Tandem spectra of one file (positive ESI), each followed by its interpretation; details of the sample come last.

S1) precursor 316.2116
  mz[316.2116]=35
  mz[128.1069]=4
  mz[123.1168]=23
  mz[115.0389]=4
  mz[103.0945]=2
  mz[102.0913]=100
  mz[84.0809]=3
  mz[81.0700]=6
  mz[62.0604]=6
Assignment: Ion C16H30NO5+, likely [M+H]+ of C16H29NO5; structure open. Confidence 0.92. RT = 1.6 min.
Assigned peaks: 316.2116 precursor | 123.1168 C9H15+ (loss of C7H15NO5) | 115.0389 C5H7O3+ | 102.0913 C5H12NO+ | 81.0700 C6H9+ | 62.0604 C2H8NO+
Structure candidates for C16H29NO5 [M+H]+, most likely first: COC(=O)CCC(=O)OCCN1C(C)(C)CC(O)CC1(C)C, p=0.11 | CC1(C)CC(OC(=O)CCCC(=O)O)CC(C)(C)N1CCO (in silico), p=0.03 | COC(=O)CCC(=O)OC1CC(C)(C)N(CCO)C(C)(C)C1 (in silico), p=0.03 | other, p=0.83

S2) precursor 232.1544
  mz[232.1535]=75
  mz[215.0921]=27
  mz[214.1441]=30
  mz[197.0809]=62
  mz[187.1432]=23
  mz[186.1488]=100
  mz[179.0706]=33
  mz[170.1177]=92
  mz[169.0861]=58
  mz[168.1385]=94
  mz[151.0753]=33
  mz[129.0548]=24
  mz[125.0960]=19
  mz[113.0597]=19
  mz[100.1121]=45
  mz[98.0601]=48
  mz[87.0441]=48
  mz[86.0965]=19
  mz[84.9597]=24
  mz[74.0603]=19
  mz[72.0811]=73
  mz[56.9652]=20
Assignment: The ion is C11H22NO4+. Confidence 0.98. RT = 1.3 min.
Assigned peaks: 232.1535 precursor | 214.1441 C11H20NO3+ (loss of H2O) | 186.1488 C10H20NO2+ (loss of CH2O2) | 170.1177 C9H16NO2+ (loss of C2H6O2) | 169.0861 C9H13O3+ (loss of C2H9NO) | 168.1385 C10H18NO+ (loss of CH2O2 + H2O) | 151.0753 C9H11O2+ (loss of C2H11NO2) | 129.0548 C6H9O3+ (loss of C5H13NO) | 125.0960 C8H13O+ (loss of C3H9NO3) | 113.0597 C6H9O2+ (loss of C5H13NO2) | 100.1121 C6H14N+ (loss of C5H8O4) | 98.0601 C5H8NO+ (loss of C6H14O3) | 87.0441 C4H7O2+ (loss of C7H15NO2) | 86.0965 C5H12N+ (loss of C6H10O4) | 74.0603 C3H8NO+ (loss of C8H14O3) | 72.0811 C4H10N+ (loss of C7H12O4)

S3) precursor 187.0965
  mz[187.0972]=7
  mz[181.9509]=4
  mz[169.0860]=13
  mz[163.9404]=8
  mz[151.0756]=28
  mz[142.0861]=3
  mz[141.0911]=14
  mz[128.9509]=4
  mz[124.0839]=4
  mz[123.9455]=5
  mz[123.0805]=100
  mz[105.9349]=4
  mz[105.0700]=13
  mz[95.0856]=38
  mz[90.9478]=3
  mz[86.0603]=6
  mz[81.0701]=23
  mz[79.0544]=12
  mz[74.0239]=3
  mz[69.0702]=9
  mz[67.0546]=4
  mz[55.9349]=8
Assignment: The ion is C9H15O4+. Confidence 1.00. RT = 1.4 min.
Assigned peaks: 187.0972 precursor | 169.0860 C9H13O3+ (loss of H2O) | 151.0756 C9H11O2+ (loss of 2 H2O) | 141.0911 C8H13O2+ (loss of CH2O2) | 123.0805 C8H11O+ (loss of CH2O2 + H2O) | 105.0700 C8H9+ (loss of CH6O4) | 95.0856 C7H11+ (loss of C2H4O4) | 81.0701 C6H9+ (loss of C3H6O4) | 79.0544 C6H7+ (loss of C3H8O4) | 69.0702 C5H9+ (loss of C4H6O4)

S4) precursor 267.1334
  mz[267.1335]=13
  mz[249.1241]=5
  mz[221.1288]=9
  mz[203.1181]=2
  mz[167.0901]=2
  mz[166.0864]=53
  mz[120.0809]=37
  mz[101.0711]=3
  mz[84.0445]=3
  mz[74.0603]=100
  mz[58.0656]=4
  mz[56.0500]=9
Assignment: [M+H]+, C13H18N2O4, CC(O)C(N)C(=O)NC(Cc1ccccc1)C(=O)O, H-Thr-Phe-OH [level 2] No standard was run, so an isomer is possible. RT = 1.0 min.
Assigned peaks: 267.1335 precursor | 249.1241 C13H17N2O3+ (loss of H2O) | 221.1288 C12H17N2O2+ (loss of CH2O2) | 203.1181 C12H15N2O+ (loss of CH2O2 + H2O) | 166.0864 C9H12NO2+ (loss of C4H7NO2) | 120.0809 C8H10N+ phenylalanine immonium | 101.0711 C4H9N2O+ (loss of C9H10O3) | 84.0445 C4H6NO+ (loss of C9H13NO3) | 74.0603 C3H8NO+ (loss of C10H11NO3) | 58.0656 C3H8N+ | 56.0500 C3H6N+

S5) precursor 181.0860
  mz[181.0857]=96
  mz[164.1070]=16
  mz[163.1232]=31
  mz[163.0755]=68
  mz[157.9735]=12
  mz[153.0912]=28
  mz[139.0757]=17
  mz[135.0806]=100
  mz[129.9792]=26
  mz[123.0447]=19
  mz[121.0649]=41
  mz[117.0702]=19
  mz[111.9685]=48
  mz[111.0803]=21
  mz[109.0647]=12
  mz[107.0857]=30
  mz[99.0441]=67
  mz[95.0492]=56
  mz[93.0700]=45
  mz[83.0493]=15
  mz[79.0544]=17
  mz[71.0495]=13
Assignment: The ion is C10H13O3+. Confidence 1.00. RT = 1.2 min.
Assigned peaks: 181.0857 precursor | 163.0755 C10H11O2+ (loss of H2O) | 153.0912 C9H13O2+ (loss of CO) | 139.0757 C8H11O2+ (loss of C2H2O) | 135.0806 C9H11O+ (loss of CH2O2) | 123.0447 C7H7O2+ (loss of C3H6O) | 121.0649 C8H9O+ (loss of C2H4O2) | 117.0702 C9H9+ (loss of CH2O2 + H2O) | 111.0803 C7H11O+ (loss of C3H2O2) | 109.0647 C7H9O+ (loss of C3H4O2) | 107.0857 C8H11+ (loss of C2H2O3) | 99.0441 C5H7O2+ (loss of C5H6O) | 95.0492 C6H7O+ (loss of C4H6O2) | 93.0700 C7H9+ (loss of C3H4O3) | 83.0493 C5H7O+ (loss of C5H6O2) | 79.0544 C6H7+ (loss of C4H6O3) | 71.0495 C4H7O+ (loss of C6H6O2)

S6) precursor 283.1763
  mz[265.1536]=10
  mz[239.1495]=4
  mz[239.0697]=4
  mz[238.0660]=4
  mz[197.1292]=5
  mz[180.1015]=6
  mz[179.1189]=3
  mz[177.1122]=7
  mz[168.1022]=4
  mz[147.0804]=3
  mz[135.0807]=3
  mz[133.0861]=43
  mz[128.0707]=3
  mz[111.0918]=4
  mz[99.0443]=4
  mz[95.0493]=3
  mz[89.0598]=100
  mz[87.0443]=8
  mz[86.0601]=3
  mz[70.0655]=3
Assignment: Tentative: Hexaethylene glycol (C12H26O7, [M+H]+), OCCOCCOCCOCCOCCOCCO, or a close isomer. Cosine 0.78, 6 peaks. RT = 1.5 min.
Assigned peaks: 239.1495 C10H23O6+ (loss of C2H4O) | 177.1122 C8H17O4+ (loss of C4H10O3) | 133.0861 C6H13O3+ (loss of C6H14O4) | 89.0598 C4H9O2+ (loss of C8H18O5) | 87.0443 C4H7O2+ (loss of C8H20O5)

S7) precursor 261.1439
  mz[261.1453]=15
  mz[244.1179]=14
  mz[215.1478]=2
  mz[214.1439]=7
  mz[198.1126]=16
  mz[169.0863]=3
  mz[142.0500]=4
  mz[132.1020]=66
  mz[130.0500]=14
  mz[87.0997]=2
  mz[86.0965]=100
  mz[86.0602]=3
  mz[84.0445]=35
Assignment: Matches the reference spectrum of gamma-Glutamylleucine. Formula C11H20N2O5, ion [M+H]+, structure CC(C)CC(NC(=O)CCC(N)C(=O)O)C(=O)O. Regioisomers cannot be ruled out by MS2. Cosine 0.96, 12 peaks. RT = 1.0 min.
Assigned peaks: 261.1453 precursor | 244.1179 C11H18NO5+ (loss of NH3) | 198.1126 C10H16NO3+ (loss of CH5NO2) | 169.0863 C9H13O3+ (loss of C2H8N2O2) | 142.0500 C6H8NO3+ (loss of C5H13NO2) | 132.1020 C6H14NO2+ (loss of C5H7NO3) | 130.0500 C5H8NO3+ (loss of C6H13NO2) | 86.0965 C5H12N+ (loss of C6H9NO5) | 86.0602 C4H8NO+ (loss of C7H13NO4) | 84.0445 C4H6NO+ (loss of C7H15NO4)

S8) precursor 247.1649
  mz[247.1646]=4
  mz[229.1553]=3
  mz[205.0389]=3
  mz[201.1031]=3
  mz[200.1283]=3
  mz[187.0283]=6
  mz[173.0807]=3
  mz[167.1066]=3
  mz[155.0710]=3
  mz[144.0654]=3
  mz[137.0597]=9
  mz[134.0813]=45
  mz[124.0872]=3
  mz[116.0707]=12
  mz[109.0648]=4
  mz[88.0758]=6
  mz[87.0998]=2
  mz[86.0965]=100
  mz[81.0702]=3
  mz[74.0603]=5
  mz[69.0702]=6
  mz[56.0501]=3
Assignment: Ion C11H23N2O4+, likely [M+H]+ of C11H22N2O4; structure open. Class: Carboxylic acids and derivatives. Confidence 0.96. RT = 0.9 min.
Assigned peaks: 247.1646 precursor | 137.0597 C8H9O2+ (loss of C3H14N2O2) | 134.0813 C5H12NO3+ (loss of C6H11NO) | 116.0707 C5H10NO2+ (loss of C6H13NO2) | 109.0648 C7H9O+ (loss of C4H14N2O3) | 88.0758 C4H10NO+ (loss of C7H13NO3) | 86.0965 C5H12N+ (loss of C6H11NO4) | 74.0603 C3H8NO+ (loss of C8H15NO3) | 69.0702 C5H9+ (loss of C6H14N2O4)
Structure candidates for C11H22N2O4 [M+H]+, most likely first: CCC(C)C(N)C(=O)NC(C(=O)OC)C(C)O (in silico), p=0.10 | other, p=0.90

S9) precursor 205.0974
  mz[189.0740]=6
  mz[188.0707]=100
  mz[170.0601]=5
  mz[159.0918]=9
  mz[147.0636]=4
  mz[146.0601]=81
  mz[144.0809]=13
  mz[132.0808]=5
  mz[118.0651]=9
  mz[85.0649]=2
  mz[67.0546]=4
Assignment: Putatively Tryptophan (C11H12N2O2, [M+H]+): NC(Cc1c[nH]c2ccccc12)C(=O)O Ambiguous: O=C(O)CNCc1c[nH]c2ccccc12 fits too. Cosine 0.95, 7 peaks. RT = 0.9 min.
Assigned peaks: 188.0707 C11H10NO2+ (loss of NH3) | 170.0601 C11H8NO+ (loss of H2O + NH3) | 159.0918 C10H11N2+ (loss of CH2O2) | 146.0601 C9H8NO+ (loss of C2H5NO) | 144.0809 C10H10N+ (loss of CH3NO2) | 132.0808 C9H10N+ (loss of C2H3NO2) | 118.0651 C8H8N+ (loss of C3H5NO2)

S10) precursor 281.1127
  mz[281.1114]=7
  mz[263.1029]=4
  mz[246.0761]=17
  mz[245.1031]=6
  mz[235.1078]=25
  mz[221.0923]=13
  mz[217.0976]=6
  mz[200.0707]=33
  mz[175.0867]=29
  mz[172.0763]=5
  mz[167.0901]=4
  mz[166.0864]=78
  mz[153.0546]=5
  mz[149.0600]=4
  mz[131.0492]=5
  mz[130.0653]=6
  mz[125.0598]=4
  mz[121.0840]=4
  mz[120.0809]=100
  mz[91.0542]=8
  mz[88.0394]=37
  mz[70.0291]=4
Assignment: Neutral formula C13H16N2O5 ([M+H]+); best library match Asp-Phe, SMILES NC(CC(=O)O)C(=O)NC(Cc1ccccc1)C(=O)O. Stereochemistry is not determined. RT = 1.0 min.
Assigned peaks: 281.1114 precursor | 263.1029 C13H15N2O4+ (loss of H2O) | 246.0761 C13H12NO4+ (loss of H2O + NH3) | 235.1078 C12H15N2O3+ (loss of CH2O2) | 221.0923 C11H13N2O3+ (loss of C2H4O2) | 217.0976 C12H13N2O2+ (loss of CH2O2 + H2O) | 200.0707 C12H10NO2+ (loss of CH7NO3) | 175.0867 C10H11N2O+ (loss of C3H6O4) | 172.0763 C11H10NO+ (loss of C2H7NO4) | 166.0864 C9H12NO2+ (loss of C4H5NO3) | 149.0600 C9H9O2+ (loss of C4H8N2O3) | 131.0492 C9H7O+ (loss of C4H10N2O4) | 130.0653 C9H8N+ (loss of C4H9NO5) | 120.0809 C8H10N+ phenylalanine immonium | 91.0542 C7H7+ benzyl/tropylium | 88.0394 C3H6NO2+ (loss of C10H11NO3) | 70.0291 C3H4NO+

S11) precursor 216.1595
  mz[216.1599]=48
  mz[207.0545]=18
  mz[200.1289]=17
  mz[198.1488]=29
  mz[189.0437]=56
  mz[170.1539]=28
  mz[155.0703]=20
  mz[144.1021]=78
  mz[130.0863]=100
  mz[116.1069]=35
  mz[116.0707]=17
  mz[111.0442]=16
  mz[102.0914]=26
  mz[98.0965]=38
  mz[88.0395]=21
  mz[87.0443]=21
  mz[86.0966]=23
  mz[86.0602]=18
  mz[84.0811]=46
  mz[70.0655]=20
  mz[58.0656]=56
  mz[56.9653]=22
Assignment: The ion is C11H22NO3+. Confidence 0.98. RT = 0.9 min.
Assigned peaks: 216.1599 precursor | 200.1289 C10H18NO3+ (loss of CH4) | 198.1488 C11H20NO2+ (loss of H2O) | 170.1539 C10H20NO+ (loss of CH2O2) | 144.1021 C7H14NO2+ (loss of C4H8O) | 130.0863 C6H12NO2+ (loss of C5H10O) | 116.1069 C6H14NO+ (loss of C5H8O2) | 116.0707 C5H10NO2+ (loss of C6H12O) | 111.0442 C6H7O2+ (loss of C5H15NO) | 102.0914 C5H12NO+ (loss of C6H10O2) | 98.0965 C6H12N+ (loss of C5H10O3) | 88.0395 C3H6NO2+ (loss of C8H16O) | 87.0443 C4H7O2+ (loss of C7H15NO) | 86.0966 C5H12N+ (loss of C6H10O3) | 86.0602 C4H8NO+ (loss of C7H14O2) | 84.0811 C5H10N+ (loss of C6H12O3) | 70.0655 C4H8N+ (loss of C7H14O3) | 58.0656 C3H8N+ (loss of C8H14O3)

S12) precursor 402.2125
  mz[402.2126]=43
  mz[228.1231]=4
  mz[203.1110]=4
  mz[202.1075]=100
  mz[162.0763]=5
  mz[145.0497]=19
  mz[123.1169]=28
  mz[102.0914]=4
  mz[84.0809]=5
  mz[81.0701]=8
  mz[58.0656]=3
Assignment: Ion C19H32NO8+, likely [M+H]+ of C19H31NO8; structure open. Confidence 0.98. RT = 1.6 min.
Assigned peaks: 402.2126 precursor | 202.1075 C9H16NO4+ | 162.0763 C6H12NO4+ | 145.0497 C6H9O4+ | 123.1169 C9H15+ | 102.0914 C5H12NO+ | 84.0809 C5H10N+ | 81.0701 C6H9+
Structure candidates for C19H31NO8 [M+H]+, most likely first: CC1(C)CC(OC(=O)CCC(=O)O)CC(C)(C)N1CCOC(=O)CCC(=O)O (in silico), p=0.22 | other, p=0.78

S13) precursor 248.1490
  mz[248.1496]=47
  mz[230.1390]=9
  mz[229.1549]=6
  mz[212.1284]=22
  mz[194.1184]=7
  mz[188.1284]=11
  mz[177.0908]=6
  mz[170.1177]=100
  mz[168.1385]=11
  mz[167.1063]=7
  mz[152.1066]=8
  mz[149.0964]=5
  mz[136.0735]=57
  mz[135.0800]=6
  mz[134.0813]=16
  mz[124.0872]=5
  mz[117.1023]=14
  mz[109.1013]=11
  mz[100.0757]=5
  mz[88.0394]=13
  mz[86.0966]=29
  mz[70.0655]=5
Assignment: Ion C11H22NO5+, likely [M+H]+ of C11H21NO5; structure open. Confidence 0.95. RT = 1.0 min.
Assigned peaks: 248.1496 precursor | 230.1390 C11H20NO4+ (loss of H2O) | 212.1284 C11H18NO3+ (loss of 2 H2O) | 194.1184 C11H16NO2+ (loss of 3 H2O) | 188.1284 C9H18NO3+ (loss of C2H4O2) | 177.0908 C11H13O2+ (loss of H9NO3) | 170.1177 C9H16NO2+ (loss of C2H6O3) | 168.1385 C10H18NO+ (loss of CH4O4) | 167.1063 C10H15O2+ (loss of CH7NO3) | 152.1066 C9H14NO+ (loss of C2H8O4) | 149.0964 C10H13O+ (loss of CH9NO4) | 135.0800 C9H11O+ (loss of C2H11NO4) | 134.0813 C5H12NO3+ (loss of C6H10O2) | 109.1013 C8H13+ (loss of C3H9NO5) | 100.0757 C5H10NO+ (loss of C6H12O4) | 88.0394 C3H6NO2+ (loss of C8H16O3) | 86.0966 C5H12N+ (loss of C6H10O5) | 70.0655 C4H8N+ (loss of C7H14O5)

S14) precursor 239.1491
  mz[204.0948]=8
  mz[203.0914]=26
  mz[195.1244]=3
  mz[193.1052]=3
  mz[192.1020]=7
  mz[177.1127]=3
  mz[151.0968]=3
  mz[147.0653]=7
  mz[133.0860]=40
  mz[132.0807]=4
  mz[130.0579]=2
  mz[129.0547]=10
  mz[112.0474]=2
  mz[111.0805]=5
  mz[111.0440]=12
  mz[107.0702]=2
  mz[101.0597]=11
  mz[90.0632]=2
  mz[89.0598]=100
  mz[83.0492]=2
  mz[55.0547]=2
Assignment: The ion is C10H23O6+. Possibly formed in the source. Confidence 0.98. RT = 0.9 min.
Assigned peaks: 133.0860 C6H13O3+ (loss of C4H10O3) | 129.0547 C6H9O3+ (loss of C4H14O3) | 111.0805 C7H11O+ (loss of C3H12O5) | 111.0440 C6H7O2+ (loss of C4H16O4) | 101.0597 C5H9O2+ (loss of C5H14O4) | 89.0598 C4H9O2+ (loss of C6H14O4)

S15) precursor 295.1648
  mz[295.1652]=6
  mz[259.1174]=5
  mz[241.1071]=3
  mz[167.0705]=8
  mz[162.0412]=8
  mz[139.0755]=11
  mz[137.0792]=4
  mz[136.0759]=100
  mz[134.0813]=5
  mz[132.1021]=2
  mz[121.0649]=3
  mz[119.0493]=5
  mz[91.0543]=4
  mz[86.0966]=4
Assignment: Tentative: H-Tyr-Leu-OH (C15H22N2O4, [M+H]+), CC(C)CC(NC(=O)C(N)Cc1ccc(O)cc1)C(=O)O, or a close isomer. Ambiguous: H-Tyr-Ile-OH (CCC(C)C(NC(=O)C(N)Cc1ccc(O)cc1)C(=O)O) fits too. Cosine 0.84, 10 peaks. RT = 1.6 min.
Assigned peaks: 295.1652 precursor | 136.0759 C8H10NO+ (loss of C7H13NO3) | 132.1021 C6H14NO2+ (loss of C9H9NO2) | 121.0649 C8H9O+ (loss of C7H14N2O3) | 119.0493 C8H7O+ (loss of C7H16N2O3) | 91.0543 C7H7+ | 86.0966 C5H12N+

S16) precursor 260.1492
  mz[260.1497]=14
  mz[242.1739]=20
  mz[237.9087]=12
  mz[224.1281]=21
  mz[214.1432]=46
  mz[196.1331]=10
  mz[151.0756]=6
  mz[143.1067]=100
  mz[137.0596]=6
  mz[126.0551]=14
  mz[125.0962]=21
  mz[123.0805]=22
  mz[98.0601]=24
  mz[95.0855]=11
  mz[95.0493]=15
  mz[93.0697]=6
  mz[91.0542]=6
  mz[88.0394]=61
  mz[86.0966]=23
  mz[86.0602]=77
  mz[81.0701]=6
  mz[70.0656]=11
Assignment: Ion C12H22NO5+, likely [M+H]+ of C12H21NO5; structure open. Confidence 0.92. RT = 1.3 min.
Assigned peaks: 260.1497 precursor | 224.1281 C12H18NO3+ (loss of 2 H2O) | 214.1432 C11H20NO3+ (loss of CH2O2) | 196.1331 C11H18NO2+ (loss of CH2O2 + H2O) | 151.0756 C9H11O2+ (loss of C3H11NO3) | 143.1067 C8H15O2+ (loss of C4H7NO3) | 137.0596 C8H9O2+ (loss of C4H13NO3) | 126.0551 C6H8NO2+ (loss of C6H14O3) | 125.0962 C8H13O+ (loss of C4H9NO4) | 123.0805 C8H11O+ (loss of C4H11NO4) | 98.0601 C5H8NO+ (loss of C7H14O4) | 95.0855 C7H11+ (loss of C5H11NO5) | 95.0493 C6H7O+ (loss of C6H15NO4) | 93.0697 C7H9+ (loss of C5H13NO5) | 91.0542 C7H7+ (loss of C5H15NO5) | 88.0394 C3H6NO2+ (loss of C9H16O3) | 86.0966 C5H12N+ (loss of C7H10O5) | 86.0602 C4H8NO+ (loss of C8H14O4) | 81.0701 C6H9+ (loss of C6H13NO5) | 70.0656 C4H8N+ (loss of C8H14O5)

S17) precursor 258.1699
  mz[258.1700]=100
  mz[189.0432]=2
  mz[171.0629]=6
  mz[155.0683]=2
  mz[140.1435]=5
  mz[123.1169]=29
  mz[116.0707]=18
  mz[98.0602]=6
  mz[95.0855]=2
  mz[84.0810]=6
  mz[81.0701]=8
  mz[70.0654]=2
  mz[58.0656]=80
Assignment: Ion C13H24NO4+, likely [M+H]+ of C13H23NO4; structure open. Confidence 0.96. RT = 0.9 min.
Assigned peaks: 258.1700 precursor | 140.1435 C9H18N+ (loss of C4H6O4) | 123.1169 C9H15+ (loss of C4H9NO4) | 116.0707 C5H10NO2+ (loss of C8H14O2) | 98.0602 C5H8NO+ (loss of C8H16O3) | 84.0810 C5H10N+ (loss of C8H14O4) | 81.0701 C6H9+ (loss of C7H15NO4) | 58.0656 C3H8N+
Structure candidates for C13H23NO4 [M+H]+, most likely first: 4-oxo-4-(2,2,6,6-tetramethylpiperidin-4-yl)oxybutanoic acid, CC1(C)CC(OC(=O)CCC(=O)O)CC(C)(C)N1, p=0.39 | COC(=O)CC(=O)OC1CC(C)(C)NC(C)(C)C1, p=0.07 | other, p=0.54

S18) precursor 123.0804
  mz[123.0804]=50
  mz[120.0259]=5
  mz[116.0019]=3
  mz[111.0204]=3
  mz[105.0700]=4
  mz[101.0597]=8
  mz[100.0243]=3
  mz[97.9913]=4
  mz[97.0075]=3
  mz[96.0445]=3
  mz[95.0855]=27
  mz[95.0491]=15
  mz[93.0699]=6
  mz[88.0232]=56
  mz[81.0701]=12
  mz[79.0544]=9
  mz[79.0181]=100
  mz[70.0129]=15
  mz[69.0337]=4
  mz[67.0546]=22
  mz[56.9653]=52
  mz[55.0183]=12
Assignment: Ion C8H11O+, likely [M+H]+ of C8H10O; structure open. Confidence 0.95. RT = 1.3 min.
Assigned peaks: 123.0804 precursor | 105.0700 C8H9+ (loss of H2O) | 95.0855 C7H11+ (loss of CO) | 95.0491 C6H7O+ (loss of C2H4) | 93.0699 C7H9+ (loss of CH2O) | 81.0701 C6H9+ (loss of C2H2O) | 79.0544 C6H7+ (loss of C2H4O) | 79.0181 C5H3O+ (loss of C3H8) | 67.0546 C5H7+ (loss of C3H4O) | 55.0183 C3H3O+ (loss of C5H8)

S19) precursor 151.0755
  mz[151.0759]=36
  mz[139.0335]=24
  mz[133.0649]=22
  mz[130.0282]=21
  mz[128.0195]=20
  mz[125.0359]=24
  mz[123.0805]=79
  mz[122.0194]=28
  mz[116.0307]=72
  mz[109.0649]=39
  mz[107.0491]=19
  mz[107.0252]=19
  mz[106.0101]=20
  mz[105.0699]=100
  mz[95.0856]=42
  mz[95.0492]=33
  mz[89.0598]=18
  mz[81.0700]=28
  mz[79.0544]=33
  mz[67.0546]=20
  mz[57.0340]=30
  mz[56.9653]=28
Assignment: The ion is C9H11O2+. Confidence 1.00. RT = 1.5 min.
Assigned peaks: 151.0759 precursor | 133.0649 C9H9O+ (loss of H2O) | 123.0805 C8H11O+ (loss of CO) | 109.0649 C7H9O+ (loss of C2H2O) | 107.0491 C7H7O+ (loss of C2H4O) | 105.0699 C8H9+ (loss of CH2O2) | 95.0856 C7H11+ (loss of C2O2) | 95.0492 C6H7O+ (loss of C3H4O) | 81.0700 C6H9+ (loss of C3H2O2) | 79.0544 C6H7+ (loss of C3H4O2) | 67.0546 C5H7+ (loss of C4H4O2) | 57.0340 C3H5O+ (loss of C6H6O)
Structure candidates for C9H10O2 [M+H]+, most likely first: 2-Ethyl-4-(2-furanyl)-2-propenal, CCC(C=O)=Cc1ccco1, p=0.10 | 3a-methyl-3,6a-dihydro-2H-pentalene-1,4-dione, CC12CCC(=O)C1C=CC2=O, p=0.04 | other, p=0.86

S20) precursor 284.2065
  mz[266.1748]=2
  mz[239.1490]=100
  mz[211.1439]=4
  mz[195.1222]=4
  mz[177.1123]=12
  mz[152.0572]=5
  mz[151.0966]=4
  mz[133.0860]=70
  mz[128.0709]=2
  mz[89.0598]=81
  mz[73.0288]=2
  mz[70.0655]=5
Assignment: Ion C12H30NO6+, likely [M+NH4]+ of C12H26O6; structure open. Class: Organooxygen compounds. Confidence 0.91. RT = 0.9 min.
Assigned peaks: 239.1490 C10H23O6+ (loss of C2H7N) | 195.1222 C8H19O5+ (loss of C4H11NO) | 133.0860 C6H13O3+ (loss of C6H17NO3) | 89.0598 C4H9O2+ (loss of C8H21NO4)
Structure candidates for C12H26O6 [M+NH4]+, most likely first: 3,6,9,12,15-Pentaoxaheptadecan-1-ol, CCOCCOCCOCCOCCOCCO, p=0.54 | other, p=0.46

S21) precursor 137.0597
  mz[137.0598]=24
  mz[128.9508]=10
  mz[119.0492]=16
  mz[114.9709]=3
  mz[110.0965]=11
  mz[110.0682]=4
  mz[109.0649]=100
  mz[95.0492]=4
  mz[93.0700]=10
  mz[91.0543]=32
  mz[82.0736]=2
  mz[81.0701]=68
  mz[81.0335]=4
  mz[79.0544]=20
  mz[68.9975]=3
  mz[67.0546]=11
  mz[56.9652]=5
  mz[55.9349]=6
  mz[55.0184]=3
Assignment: The ion is C8H9O2+. Confidence 1.00. RT = 1.2 min.
Assigned peaks: 137.0598 precursor | 119.0492 C8H7O+ (loss of H2O) | 109.0649 C7H9O+ (loss of CO) | 95.0492 C6H7O+ (loss of C2H2O) | 93.0700 C7H9+ (loss of CO2) | 91.0543 C7H7+ (loss of CH2O2) | 81.0701 C6H9+ (loss of C2O2) | 79.0544 C6H7+ (loss of C2H2O2) | 67.0546 C5H7+ (loss of C3H2O2)

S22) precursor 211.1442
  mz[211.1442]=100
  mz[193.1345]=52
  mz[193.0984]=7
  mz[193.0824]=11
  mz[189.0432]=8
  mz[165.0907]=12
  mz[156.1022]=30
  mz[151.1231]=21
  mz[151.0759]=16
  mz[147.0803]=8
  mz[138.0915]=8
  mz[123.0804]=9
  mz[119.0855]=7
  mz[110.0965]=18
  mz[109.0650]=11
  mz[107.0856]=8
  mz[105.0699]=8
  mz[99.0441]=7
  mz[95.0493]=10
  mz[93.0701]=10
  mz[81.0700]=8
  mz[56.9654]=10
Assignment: The ion is C11H19N2O2+. Confidence 1.00. RT = 1.4 min.
Assigned peaks: 211.1442 precursor | 193.1345 C11H17N2O+ (loss of H2O) | 165.0907 C10H13O2+ (loss of CH6N2) | 156.1022 C8H14NO2+ (loss of C3H5N) | 151.1231 C9H15N2+ (loss of C2H4O2) | 151.0759 C9H11O2+ (loss of C2H8N2) | 147.0803 C10H11O+ (loss of CH8N2O) | 138.0915 C8H12NO+ (loss of C3H7NO) | 123.0804 C8H11O+ (loss of C3H8N2O) | 119.0855 C9H11+ (loss of C2H8N2O2) | 110.0965 C7H12N+ (loss of C4H7NO2) | 109.0650 C7H9O+ (loss of C4H10N2O) | 107.0856 C8H11+ (loss of C3H8N2O2) | 105.0699 C8H9+ (loss of C3H10N2O2) | 99.0441 C5H7O2+ (loss of C6H12N2) | 95.0493 C6H7O+ (loss of C5H12N2O) | 93.0701 C7H9+ (loss of C4H10N2O2) | 81.0700 C6H9+ (loss of C5H10N2O2)

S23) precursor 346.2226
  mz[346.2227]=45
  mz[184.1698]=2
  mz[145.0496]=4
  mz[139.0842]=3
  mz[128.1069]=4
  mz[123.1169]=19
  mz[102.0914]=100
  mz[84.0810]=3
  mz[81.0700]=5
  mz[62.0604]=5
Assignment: Ion C17H32NO6+, likely [M+H]+ of C17H31NO6; structure open. Confidence 0.99. RT = 1.1 min.
Assigned peaks: 346.2227 precursor | 145.0496 C6H9O4+ | 123.1169 C9H15+ | 102.0914 C5H12NO+ | 81.0700 C6H9+ | 62.0604 C2H8NO+
Structure candidates for C17H31NO6 [M+H]+, most likely first: CC1(C)CC(OC(=O)CCC(=O)OCCO)CC(C)(C)N1CCO (in silico), p=0.16 | CC1(C)CC(OCCOC(=O)CCC(=O)O)CC(C)(C)N1CCO (in silico), p=0.05 | other, p=0.79

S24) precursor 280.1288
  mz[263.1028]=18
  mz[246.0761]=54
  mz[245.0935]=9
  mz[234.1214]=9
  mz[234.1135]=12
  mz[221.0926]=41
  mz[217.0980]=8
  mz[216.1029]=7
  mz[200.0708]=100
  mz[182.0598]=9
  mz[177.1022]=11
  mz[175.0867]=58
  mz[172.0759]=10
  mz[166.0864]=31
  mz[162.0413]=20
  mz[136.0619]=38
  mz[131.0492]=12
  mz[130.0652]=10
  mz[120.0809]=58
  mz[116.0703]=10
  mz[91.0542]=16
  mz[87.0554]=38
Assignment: [M+H]+ of asparaginyl-phenylalanine (C13H17N3O4); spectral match. NC(=O)CC(N)C(=O)NC(Cc1ccccc1)C(=O)O Regioisomers cannot be ruled out by MS2. RT = 0.9 min.
Assigned peaks: 263.1028 C13H15N2O4+ (loss of NH3) | 221.0926 C11H13N2O3+ (loss of C2H5NO) | 217.0980 C12H13N2O2+ (loss of CH5NO2) | 200.0708 C12H10NO2+ (loss of CH8N2O2) | 182.0598 C12H8NO+ (loss of CH10N2O3) | 177.1022 C10H13N2O+ (loss of C3H5NO3) | 175.0867 C10H11N2O+ (loss of C3H7NO3) | 172.0759 C11H10NO+ (loss of C2H8N2O3) | 166.0864 C9H12NO2+ (loss of C4H6N2O2) | 131.0492 C9H7O+ (loss of C4H11N3O3) | 130.0652 C9H8N+ (loss of C4H10N2O4) | 120.0809 C8H10N+ phenylalanine immonium | 91.0542 C7H7+ benzyl/tropylium | 87.0554 C3H7N2O+ (loss of C10H11NO3)

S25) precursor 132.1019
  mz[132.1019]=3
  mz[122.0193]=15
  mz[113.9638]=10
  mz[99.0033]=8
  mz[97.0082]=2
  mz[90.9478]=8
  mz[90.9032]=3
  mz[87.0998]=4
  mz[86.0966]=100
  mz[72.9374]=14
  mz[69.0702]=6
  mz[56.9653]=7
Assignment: Ion C6H14NO2+, likely [M+H]+ of C6H13NO2; structure open. Confidence 0.97. RT = 1.2 min.
Assigned peaks: 132.1019 precursor | 86.0966 C5H12N+ (loss of CH2O2) | 69.0702 C5H9+ (loss of CH5NO2)
Structure candidates for C6H13NO2 [M+H]+, most likely first: Leucine, CC(C)CC(N)C(=O)O, p=0.17 | Isoleucine, CCC(C)C(N)C(=O)O, p=0.12 | Norleucine, CCCCC(N)C(=O)O, p=0.05 | other, p=0.66

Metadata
Source given for the study: environmental samples
MS platform: Q Exactive
Preparation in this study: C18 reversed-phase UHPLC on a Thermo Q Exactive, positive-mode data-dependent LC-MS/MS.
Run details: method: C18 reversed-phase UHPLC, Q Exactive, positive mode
Title: EMP 500 Metabolomics
Repository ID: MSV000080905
